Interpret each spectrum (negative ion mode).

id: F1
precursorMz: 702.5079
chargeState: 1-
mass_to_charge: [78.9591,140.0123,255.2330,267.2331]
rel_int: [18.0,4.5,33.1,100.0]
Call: Lipid: PE 16:0_17:1 (C38H74NO8P, [M-H]-). Chain lengths come from the fragments; sn-positions and double-bond positions are open. Elutes at 2.8 min. Energy setting: 77.
Peak formulas, by exact mass: 267.2331 = C17H31O2-; 255.2330 = C16H31O2-; 140.0123 = C2H7NO4P-; 78.9591 = O3P-

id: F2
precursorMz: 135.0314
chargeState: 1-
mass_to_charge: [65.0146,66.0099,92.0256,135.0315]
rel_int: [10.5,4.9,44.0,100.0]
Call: Composition C5H3N4O-; not identified further. Elutes at 2.8 min. Energy setting: 77.
Peak formulas, by exact mass: 135.0315 = C5H3N4O- (precursor); 92.0256 = C4H2N3-; 65.0146 = C3HN2-

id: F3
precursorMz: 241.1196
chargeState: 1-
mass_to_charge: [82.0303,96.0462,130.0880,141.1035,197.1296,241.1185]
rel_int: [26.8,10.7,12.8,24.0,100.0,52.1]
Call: Likely formula C11H18N2O4 ([M-H]-, ion C11H17N2O4-). Elutes at 2.8 min. Energy setting: 77.
Chance of each structure for C11H18N2O4 [M-H]-: 41% Pyroglutamylleucine, CC(C)CC(NC(=O)C1CCC(=O)N1)C(=O)O; 28% PyroglutamylIsoleucine, CCC(C)C(NC(=O)C1CCC(=O)N1)C(=O)O; 5% 2-[(5-oxopyrrolidine-2-carbonyl)amino]hexanoic acid, CCCCC(NC(=O)C1CCC(=O)N1)C(=O)O; 26% something else
Peak formulas, by exact mass: 241.1185 = C11H17N2O4- (precursor); 197.1296 = C10H17N2O2-; 141.1035 = C7H13N2O-; 130.0880 = C6H12NO2-; 96.0462 = C5H6NO-; 82.0303 = C4H4NO-

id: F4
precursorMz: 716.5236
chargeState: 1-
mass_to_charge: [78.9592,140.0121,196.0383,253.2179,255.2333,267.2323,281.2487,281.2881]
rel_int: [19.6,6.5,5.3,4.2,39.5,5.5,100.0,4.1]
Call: PE 16:0_18:1, C39H76NO8P, [M-H]-; phosphatidylethanolamine by its class-specific fragments. Elutes at 2.9 min. Energy setting: 77.
Peak formulas, by exact mass: 281.2487 = C18H33O2-; 267.2323 = C17H31O2-; 255.2333 = C16H31O2-; 253.2179 = C16H29O2-; 196.0383 = C5H11NO5P-; 140.0121 = C2H7NO4P-; 78.9592 = O3P-

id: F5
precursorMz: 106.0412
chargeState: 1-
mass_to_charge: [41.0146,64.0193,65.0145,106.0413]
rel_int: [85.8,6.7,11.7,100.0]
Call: Likely formula C5H5N3 ([M-H]-, ion C5H4N3-). Elutes at 2.9 min. Energy setting: 77.
Chance of each structure for C5H5N3 [M-H]-: 11% 5-ethynyl-1H-imidazol-2-amine, C#Cc1cnc(N)[nH]1; 4% CC(CC#N)=NC#N (in silico); 85% something else
Peak formulas, by exact mass: 106.0413 = C5H4N3- (precursor); 65.0145 = C3HN2-; 64.0193 = C4H2N-

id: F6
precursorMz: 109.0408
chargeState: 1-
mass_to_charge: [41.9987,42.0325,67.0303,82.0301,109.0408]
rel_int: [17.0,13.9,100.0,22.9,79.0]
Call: Likely formula C5H6N2O ([M-H]-, ion C5H5N2O-). Elutes at 2.9 min. Energy setting: 77.
Chance of each structure for C5H6N2O [M-H]-: 9% N-(1-cyanoethenyl)acetamide, C=C(C#N)NC(C)=O; 9% 1-(1H-pyrazol-4-yl)ethanone, CC(=O)c1cn[nH]c1; 82% something else
Peak formulas, by exact mass: 109.0408 = C5H5N2O- (precursor); 82.0301 = C4H4NO-; 67.0303 = C3H3N2-; 41.9987 = CNO-

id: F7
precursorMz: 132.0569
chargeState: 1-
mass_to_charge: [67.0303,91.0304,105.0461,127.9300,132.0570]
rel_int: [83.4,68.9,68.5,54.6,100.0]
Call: Likely formula C7H7N3 ([M-H]-, ion C7H6N3-). Elutes at 2.9 min. Energy setting: 77.
Chance of each structure for C7H7N3 [M-H]-: 15% 4-(1H-imidazol-5-yl)but-3-enenitrile, N#CCC=Cc1cnc[nH]1; 6% 4-(1H-imidazol-2-yl)but-3-enenitrile, N#CCC=Cc1ncc[nH]1; 6% 4-(1H-pyrazol-5-yl)but-3-enenitrile, N#CCC=Cc1ccn[nH]1; 4% 4-(1H-imidazol-2-yl)but-2-enenitrile, N#CC=CCc1ncc[nH]1; 69% something else
Peak formulas, by exact mass: 132.0570 = C7H6N3- (precursor); 105.0461 = C6H5N2-; 91.0304 = C5H3N2-; 67.0303 = C3H3N2-

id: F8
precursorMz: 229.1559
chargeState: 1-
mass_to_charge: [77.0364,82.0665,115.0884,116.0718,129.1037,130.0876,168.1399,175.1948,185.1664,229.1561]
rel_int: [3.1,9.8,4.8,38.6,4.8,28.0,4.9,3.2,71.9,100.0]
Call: Likely formula C11H22N2O3 ([M-H]-, ion C11H21N2O3-). Elutes at 2.9 min. Energy setting: 77.
Chance of each structure for C11H22N2O3 [M-H]-: 24% Valylleucine, CC(C)CC(NC(=O)C(N)C(C)C)C(=O)O; 15% ValylIsoleucine, CCC(C)C(NC(=O)C(N)C(C)C)C(=O)O; 3% Leucylvaline, CC(C)CC(N)C(=O)NC(C(=O)O)C(C)C; 58% something else
Peak formulas, by exact mass: 229.1561 = C11H21N2O3- (precursor); 185.1664 = C10H21N2O-; 168.1399 = C10H18NO-; 130.0876 = C6H12NO2-; 129.1037 = C6H13N2O-; 116.0718 = C5H10NO2-; 115.0884 = C5H11N2O-; 82.0665 = C5H8N-

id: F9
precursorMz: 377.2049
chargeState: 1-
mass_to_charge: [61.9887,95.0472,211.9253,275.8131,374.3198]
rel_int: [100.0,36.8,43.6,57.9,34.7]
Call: Not annotated. Elutes at 2.9 min. Energy setting: 77.

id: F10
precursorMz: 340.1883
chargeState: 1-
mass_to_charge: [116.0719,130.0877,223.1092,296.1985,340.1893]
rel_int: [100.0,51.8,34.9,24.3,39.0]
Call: Composition C16H26N3O5-; not identified further. Elutes at 2.9 min. Energy setting: 77.
Peak formulas, by exact mass: 340.1893 = C16H26N3O5- (precursor); 296.1985 = C15H26N3O3-; 223.1092 = C11H15N2O3-; 130.0877 = C6H12NO2-; 116.0719 = C5H10NO2-

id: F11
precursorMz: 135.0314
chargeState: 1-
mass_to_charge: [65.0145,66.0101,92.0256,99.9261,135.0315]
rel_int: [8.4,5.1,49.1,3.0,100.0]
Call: Composition C5H3N4O-; not identified further. Likely class: Imidazopyrimidines. Elutes at 2.9 min. Energy setting: 77.
Peak formulas, by exact mass: 135.0315 = C5H3N4O- (precursor); 92.0256 = C4H2N3-; 65.0145 = C3HN2-

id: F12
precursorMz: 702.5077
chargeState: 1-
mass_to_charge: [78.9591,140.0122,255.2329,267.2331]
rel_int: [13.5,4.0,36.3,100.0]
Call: PE 16:0_17:1, C38H74NO8P, [M-H]-; phosphatidylethanolamine by its class-specific fragments. Elutes at 2.9 min. Energy setting: 77.
Peak formulas, by exact mass: 267.2331 = C17H31O2-; 255.2329 = C16H31O2-; 140.0122 = C2H7NO4P-; 78.9591 = O3P-

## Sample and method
Organism: Escherichia coli
Instrument: Thermo Orbitrap Exploris 240
Preparation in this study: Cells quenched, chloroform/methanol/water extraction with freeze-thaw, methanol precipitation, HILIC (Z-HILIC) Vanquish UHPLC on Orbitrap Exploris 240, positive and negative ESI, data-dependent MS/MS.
Strain: clinical isolate
Time: 4 h
Dose: 4x MIC
Material: bacterial cell pellet
Study: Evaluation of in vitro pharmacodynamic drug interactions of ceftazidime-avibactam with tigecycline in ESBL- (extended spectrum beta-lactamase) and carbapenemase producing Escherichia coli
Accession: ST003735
